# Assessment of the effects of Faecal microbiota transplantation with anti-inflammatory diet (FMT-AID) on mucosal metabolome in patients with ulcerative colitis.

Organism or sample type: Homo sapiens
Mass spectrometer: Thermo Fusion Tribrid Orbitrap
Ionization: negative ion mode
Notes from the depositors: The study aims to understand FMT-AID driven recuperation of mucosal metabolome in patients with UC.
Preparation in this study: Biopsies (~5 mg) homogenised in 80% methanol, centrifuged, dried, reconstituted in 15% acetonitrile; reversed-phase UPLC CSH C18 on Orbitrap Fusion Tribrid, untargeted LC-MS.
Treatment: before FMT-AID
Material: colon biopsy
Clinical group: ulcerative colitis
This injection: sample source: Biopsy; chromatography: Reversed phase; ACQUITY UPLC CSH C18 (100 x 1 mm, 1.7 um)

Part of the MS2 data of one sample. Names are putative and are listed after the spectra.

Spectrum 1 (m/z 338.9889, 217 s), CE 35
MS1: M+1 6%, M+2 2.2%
mass_to_charge = 78.9587 RelativeIntensity = 49 ann = O3P- | mass_to_charge = 96.9693 RelativeIntensity = 100 ann = H2O4P- | mass_to_charge = 158.9251 RelativeIntensity = 6 | mass_to_charge = 176.9359 RelativeIntensity = 4 | mass_to_charge = 241.0117 RelativeIntensity = 10 ann = C6H10O8P- | mass_to_charge = 338.9881 RelativeIntensity = 8 ann = C6H13O12P2- (precursor)
Spectrum 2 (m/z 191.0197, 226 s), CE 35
mass_to_charge = 55.0187 RelativeIntensity = 8 ann = C3H3O- | mass_to_charge = 56.9430 RelativeIntensity = 12 | mass_to_charge = 58.9586 RelativeIntensity = 24 | mass_to_charge = 59.0136 RelativeIntensity = 16 ann = C2H3O2- | mass_to_charge = 85.0292 RelativeIntensity = 16 ann = C4H5O2- | mass_to_charge = 87.0085 RelativeIntensity = 24 ann = C3H3O3- | mass_to_charge = 99.0085 RelativeIntensity = 100 ann = C4H3O3- | mass_to_charge = 102.9485 RelativeIntensity = 59 | mass_to_charge = 111.0084 RelativeIntensity = 50 ann = C5H3O3- | mass_to_charge = 149.9663 RelativeIntensity = 8 | mass_to_charge = 149.9736 RelativeIntensity = 10 | mass_to_charge = 149.9815 RelativeIntensity = 11 | mass_to_charge = 149.9895 RelativeIntensity = 9 | mass_to_charge = 149.9977 RelativeIntensity = 11
Spectrum 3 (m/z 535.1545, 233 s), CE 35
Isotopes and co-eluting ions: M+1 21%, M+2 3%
mass_to_charge = 135.0309 RelativeIntensity = 66 ann = C5H3N4O- | mass_to_charge = 267.0734 RelativeIntensity = 100
Spectrum 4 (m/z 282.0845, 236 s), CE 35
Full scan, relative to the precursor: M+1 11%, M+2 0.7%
mass_to_charge = 107.0360 RelativeIntensity = 5 ann = C4H3N4- | mass_to_charge = 108.0200 RelativeIntensity = 9 ann = C4H2N3O- | mass_to_charge = 126.0305 RelativeIntensity = 6 ann = C4H4N3O2- | mass_to_charge = 133.0152 RelativeIntensity = 31 | mass_to_charge = 150.0418 RelativeIntensity = 100 ann = C5H4N5O- from *n1cnc2c(O)nc(=N)[nH]c21 | mass_to_charge = 282.0841 RelativeIntensity = 13 ann = C10H12N5O5- (precursor)
Spectrum 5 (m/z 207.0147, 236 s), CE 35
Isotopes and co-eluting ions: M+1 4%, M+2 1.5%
mass_to_charge = 59.0135 RelativeIntensity = 17 ann = C2H3O2- | mass_to_charge = 71.0135 RelativeIntensity = 9 ann = C3H3O2- | mass_to_charge = 73.0292 RelativeIntensity = 11 ann = C3H5O2- | mass_to_charge = 73.9458 RelativeIntensity = 5 | mass_to_charge = 75.0084 RelativeIntensity = 90 ann = C2H3O3- | mass_to_charge = 89.0241 RelativeIntensity = 10 ann = C3H5O3- | mass_to_charge = 101.9407 RelativeIntensity = 7 | mass_to_charge = 118.9928 RelativeIntensity = 5 | mass_to_charge = 135.0295 RelativeIntensity = 100 ann = C4H7O5- | mass_to_charge = 161.0453 RelativeIntensity = 9 | mass_to_charge = 162.9822 RelativeIntensity = 5

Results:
1 (338.9889): Ion C6H13O12P2-, likely [M-H]- of C6H14O12P2; structure open. Class: Organooxygen compounds.
Chance of each structure for C6H14O12P2 [M-H]-: Fosfructose, O=P(O)(O)OCC1OC(O)(COP(=O)(O)O)C(O)C1O (0.30); 1,6-di-O-phosphono-fructose, O=C(COP(=O)(O)O)C(O)C(O)C(O)COP(=O)(O)O (0.14); Fructose 2,6-bisphosphate, O=P(O)(O)OCC1OC(CO)(OP(=O)(O)O)C(O)C1O (0.13); other (0.43)
2 (191.0197): Ion C6H7O7-, likely [M-H]- of C6H8O7; structure open.
Chance of each structure for C6H8O7 [M-H]-: Citric acid, O=C(O)CC(O)(CC(=O)O)C(=O)O (0.23); Isocitric acid, O=C(O)CC(C(=O)O)C(O)C(=O)O (0.10); 2,5-didehydro-gluconic acid, O=C(O)C(=O)C(O)C(O)C(=O)CO (0.05); Glucaro-1,4-lactone, O=C1OC(C(O)C(=O)O)C(O)C1O (0.05); galactaro-1,5-lactone, O=C1OC(C(=O)O)C(O)C(O)C1O (0.05); other (0.52)
3 (535.1545): Ion formula C20H23N8O10-; adduct and structure open. Class: Purine nucleosides.
4 (282.0845): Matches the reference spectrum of Guanosine. Formula C10H13N5O5, ion [M-H]-, structure N=c1nc(O)c2ncn(C3OC(CO)C(O)C3O)c2[nH]1. (Nucleosides, nucleotides, and analogues / Purine nucleosides)
5 (207.0147): Ion C6H7O8-, likely [M-H]- of C6H8O8; structure open.
Chance of each structure for C6H8O8 [M-H]-: 3,4-dihydroxy-2-oxalooxybutanoic acid, O=C(O)C(=O)OC(C(=O)O)C(O)CO (0.37); 2,3-dihydroxy-4-oxalooxybutanoic acid, O=C(O)C(=O)OCC(O)C(O)C(=O)O (in silico) (0.07); 2,4-dihydroxy-3-oxalooxybutanoic acid, O=C(O)C(=O)OC(CO)C(O)C(=O)O (in silico) (0.03); other (0.53)
